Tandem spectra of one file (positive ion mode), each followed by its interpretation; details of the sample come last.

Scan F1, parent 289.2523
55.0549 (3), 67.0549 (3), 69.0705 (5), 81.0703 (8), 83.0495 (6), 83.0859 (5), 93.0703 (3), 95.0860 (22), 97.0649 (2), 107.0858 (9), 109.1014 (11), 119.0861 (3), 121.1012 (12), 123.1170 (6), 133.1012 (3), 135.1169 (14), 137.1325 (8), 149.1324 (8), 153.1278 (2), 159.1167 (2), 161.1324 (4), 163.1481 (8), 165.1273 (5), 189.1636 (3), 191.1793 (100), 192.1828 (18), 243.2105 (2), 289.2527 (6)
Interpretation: Composition C20H33O+; not identified further. Confidence 1.00. It comes off at 684 s.
Peak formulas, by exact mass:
  69.0705 = C5H9+
  81.0703 = C6H9+
  83.0495 = C5H7O+
  83.0859 = C6H11+
  95.0860 = C7H11+ (C13H22O lost)
  107.0858 = C8H11+ (C12H22O lost)
  109.1014 = C8H13+ (C12H20O lost)
  137.1325 = C10H17+ (C10H16O lost)
  149.1324 = C11H17+ (C9H16O lost)
  163.1481 = C12H19+ (C8H14O lost)
  165.1273 = C11H17O+ (C9H16 lost)
  191.1793 = C14H23+ (C6H10O lost)
  289.2527 = precursor

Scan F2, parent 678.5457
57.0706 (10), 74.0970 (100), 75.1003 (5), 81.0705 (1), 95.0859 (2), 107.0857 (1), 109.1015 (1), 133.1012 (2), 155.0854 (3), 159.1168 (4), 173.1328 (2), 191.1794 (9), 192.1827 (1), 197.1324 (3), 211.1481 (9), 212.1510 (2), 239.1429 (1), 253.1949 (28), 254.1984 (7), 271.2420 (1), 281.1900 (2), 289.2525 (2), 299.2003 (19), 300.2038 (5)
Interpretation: No confident match or formula. It comes off at 684 s.

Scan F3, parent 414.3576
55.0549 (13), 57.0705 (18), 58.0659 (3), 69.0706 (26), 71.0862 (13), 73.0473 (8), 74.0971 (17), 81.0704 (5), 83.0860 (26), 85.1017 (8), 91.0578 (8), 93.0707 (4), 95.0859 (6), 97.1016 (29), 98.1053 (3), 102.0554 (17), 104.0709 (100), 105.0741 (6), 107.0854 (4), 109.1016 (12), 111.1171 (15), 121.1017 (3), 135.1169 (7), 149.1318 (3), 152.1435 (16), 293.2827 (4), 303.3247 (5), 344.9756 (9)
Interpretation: Composition C24H48NO4+; not identified further. Class: Carboxylic acids and derivatives. Confidence 0.99. It comes off at 685 s.
Peak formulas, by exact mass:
  55.0549 = C4H7+
  57.0705 = C4H9+
  69.0706 = C5H9+
  71.0862 = C5H11+
  74.0971 = C4H12N+
  81.0704 = C6H9+
  83.0860 = C6H11+
  85.1017 = C6H13+
  95.0859 = C7H11+
  97.1016 = C7H13+
  102.0554 = C4H8NO2+
  104.0709 = C4H10NO2+
  107.0854 = C8H11+
  109.1016 = C8H13+
  111.1171 = C8H15+
  152.1435 = C10H18N+

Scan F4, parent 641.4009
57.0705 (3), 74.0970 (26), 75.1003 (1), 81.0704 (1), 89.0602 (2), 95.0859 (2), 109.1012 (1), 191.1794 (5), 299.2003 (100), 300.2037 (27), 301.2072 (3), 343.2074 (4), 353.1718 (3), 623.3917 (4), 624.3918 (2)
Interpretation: No annotation. It comes off at 685 s.

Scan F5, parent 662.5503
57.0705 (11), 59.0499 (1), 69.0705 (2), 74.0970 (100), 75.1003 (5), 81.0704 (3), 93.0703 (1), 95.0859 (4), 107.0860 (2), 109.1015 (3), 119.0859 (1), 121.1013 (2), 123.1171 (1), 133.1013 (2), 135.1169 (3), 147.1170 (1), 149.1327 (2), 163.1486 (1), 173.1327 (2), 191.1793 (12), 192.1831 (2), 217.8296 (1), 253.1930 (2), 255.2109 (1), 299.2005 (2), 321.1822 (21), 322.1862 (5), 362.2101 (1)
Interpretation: No confident match or formula. It comes off at 686 s.

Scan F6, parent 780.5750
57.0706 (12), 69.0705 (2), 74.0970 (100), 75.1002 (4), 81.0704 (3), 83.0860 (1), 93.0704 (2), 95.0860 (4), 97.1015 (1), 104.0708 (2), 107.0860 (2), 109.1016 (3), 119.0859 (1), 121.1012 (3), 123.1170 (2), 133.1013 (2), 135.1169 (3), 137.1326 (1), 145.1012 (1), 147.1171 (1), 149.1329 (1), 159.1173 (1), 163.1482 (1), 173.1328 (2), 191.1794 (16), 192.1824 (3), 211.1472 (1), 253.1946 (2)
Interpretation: No confident match or formula. It comes off at 687 s.

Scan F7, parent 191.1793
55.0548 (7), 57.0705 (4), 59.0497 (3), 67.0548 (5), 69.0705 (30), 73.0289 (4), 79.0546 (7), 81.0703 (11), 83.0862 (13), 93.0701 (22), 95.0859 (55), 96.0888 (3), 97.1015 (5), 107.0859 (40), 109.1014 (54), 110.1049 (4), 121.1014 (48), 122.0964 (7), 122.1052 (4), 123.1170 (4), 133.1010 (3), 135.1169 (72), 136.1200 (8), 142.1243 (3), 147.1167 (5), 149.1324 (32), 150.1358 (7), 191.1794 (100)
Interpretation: Composition C14H23+; not identified further. Confidence 1.00. It comes off at 687 s.
Peak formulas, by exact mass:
  55.0548 = C4H7+ (C10H16 lost)
  57.0705 = C4H9+ (C10H14 lost)
  67.0548 = C5H7+ (C9H16 lost)
  69.0705 = C5H9+ (C9H14 lost)
  79.0546 = C6H7+ (C8H16 lost)
  81.0703 = C6H9+ (C8H14 lost)
  83.0862 = C6H11+ (C8H12 lost)
  93.0701 = C7H9+ (C7H14 lost)
  95.0859 = C7H11+ (C7H12 lost)
  97.1015 = C7H13+ (C7H10 lost)
  107.0859 = C8H11+ (C6H12 lost)
  109.1014 = C8H13+ (C6H10 lost)
  149.1324 = C11H17+ (C3H6 lost)
  191.1794 = precursor

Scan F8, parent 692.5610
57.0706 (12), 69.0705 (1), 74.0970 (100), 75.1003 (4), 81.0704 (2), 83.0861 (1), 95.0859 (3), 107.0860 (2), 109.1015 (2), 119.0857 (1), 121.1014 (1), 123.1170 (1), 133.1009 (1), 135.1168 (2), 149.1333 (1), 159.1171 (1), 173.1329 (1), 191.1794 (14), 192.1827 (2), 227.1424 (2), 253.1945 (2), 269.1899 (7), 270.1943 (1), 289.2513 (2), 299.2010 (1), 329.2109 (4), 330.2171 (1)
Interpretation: Unassigned. It comes off at 687 s.

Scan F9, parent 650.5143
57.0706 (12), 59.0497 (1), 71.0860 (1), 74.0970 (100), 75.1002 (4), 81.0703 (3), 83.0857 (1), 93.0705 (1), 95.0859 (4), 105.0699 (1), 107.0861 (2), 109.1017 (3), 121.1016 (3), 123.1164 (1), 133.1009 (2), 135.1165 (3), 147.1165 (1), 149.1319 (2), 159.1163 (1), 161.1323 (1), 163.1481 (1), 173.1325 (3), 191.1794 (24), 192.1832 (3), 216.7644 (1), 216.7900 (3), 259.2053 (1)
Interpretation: Unknown. It comes off at 688 s.

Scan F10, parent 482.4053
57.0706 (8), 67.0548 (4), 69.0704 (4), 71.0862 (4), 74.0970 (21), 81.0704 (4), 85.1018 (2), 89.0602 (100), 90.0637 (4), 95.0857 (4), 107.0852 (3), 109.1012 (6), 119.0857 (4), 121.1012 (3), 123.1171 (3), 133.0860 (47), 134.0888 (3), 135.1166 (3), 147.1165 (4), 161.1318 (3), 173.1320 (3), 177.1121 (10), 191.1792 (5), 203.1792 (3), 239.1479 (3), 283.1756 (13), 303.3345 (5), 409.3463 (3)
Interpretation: Composition C25H56NO7+; not identified further. Class: Organooxygen compounds. Confidence 0.95. It comes off at 689 s.
Peak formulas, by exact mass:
  57.0706 = C4H9+
  71.0862 = C5H11+
  109.1012 = C8H13+
  191.1792 = C14H23+
  283.1756 = C12H27O7+ (C13H29N lost)

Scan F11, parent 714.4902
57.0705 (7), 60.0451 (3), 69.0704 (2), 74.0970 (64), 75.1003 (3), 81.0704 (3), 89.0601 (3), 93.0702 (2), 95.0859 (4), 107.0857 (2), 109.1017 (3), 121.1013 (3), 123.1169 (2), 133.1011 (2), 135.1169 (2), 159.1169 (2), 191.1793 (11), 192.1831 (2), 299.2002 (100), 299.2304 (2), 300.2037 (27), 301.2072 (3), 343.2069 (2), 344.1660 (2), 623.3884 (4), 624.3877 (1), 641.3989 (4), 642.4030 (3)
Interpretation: Unassigned. It comes off at 689 s.

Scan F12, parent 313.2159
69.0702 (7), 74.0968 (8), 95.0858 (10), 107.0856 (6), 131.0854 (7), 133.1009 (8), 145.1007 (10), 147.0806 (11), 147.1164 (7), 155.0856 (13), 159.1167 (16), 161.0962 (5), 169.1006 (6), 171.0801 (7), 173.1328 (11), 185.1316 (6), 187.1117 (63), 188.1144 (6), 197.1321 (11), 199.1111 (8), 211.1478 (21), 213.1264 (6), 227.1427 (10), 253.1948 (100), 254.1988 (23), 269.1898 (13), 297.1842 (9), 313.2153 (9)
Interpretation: Composition C21H29O2+; not identified further. Confidence 1.00. It comes off at 691 s.
Peak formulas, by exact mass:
  69.0702 = C5H9+
  95.0858 = C7H11+
  107.0856 = C8H11+
  147.0806 = C10H11O+ (C11H18O lost)
  155.0856 = C12H11+ (C9H18O2 lost)
  161.0962 = C11H13O+ (C10H16O lost)
  169.1006 = C13H13+ (C8H16O2 lost)
  171.0801 = C12H11O+ (C9H18O lost)
  187.1117 = C13H15O+ (C8H14O lost)
  197.1321 = C15H17+ (C6H12O2 lost)
  199.1111 = C14H15O+ (C7H14O lost)
  211.1478 = C16H19+ (C5H10O2 lost)
  227.1427 = C16H19O+ (C5H10O lost)
  253.1948 = C19H25+ (C2H4O2 lost)
  269.1898 = C19H25O+ (C2H4O lost)
  313.2153 = precursor
Chance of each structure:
  COC(=O)C1(C)CCCC2(C)c3ccc(C(C)C)cc3C(O)CC12 as [M+H-H2O]+, p=0.14
  COC1CC2C(C)(C(=O)O)CCCC2(C)c2ccc(C(C)C)cc21 as [M+H-H2O]+, p=0.04
  COC(=O)C12CCCC(C)(C)C1C=Cc1cc(C(C)C)ccc12 as [M+H]+, p=0.04
  not listed, p=0.78

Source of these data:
Source given for the study: environmental samples
Mass spectrometer: Q Exactive HF
Preparation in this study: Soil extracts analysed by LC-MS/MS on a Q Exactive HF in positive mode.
Setting: forest
Method: positive mode LC-MS/MS, Q Exactive HF
Material: forest soil
Title: Tuebingen Forest Soil Meta-Metabolome
MassIVE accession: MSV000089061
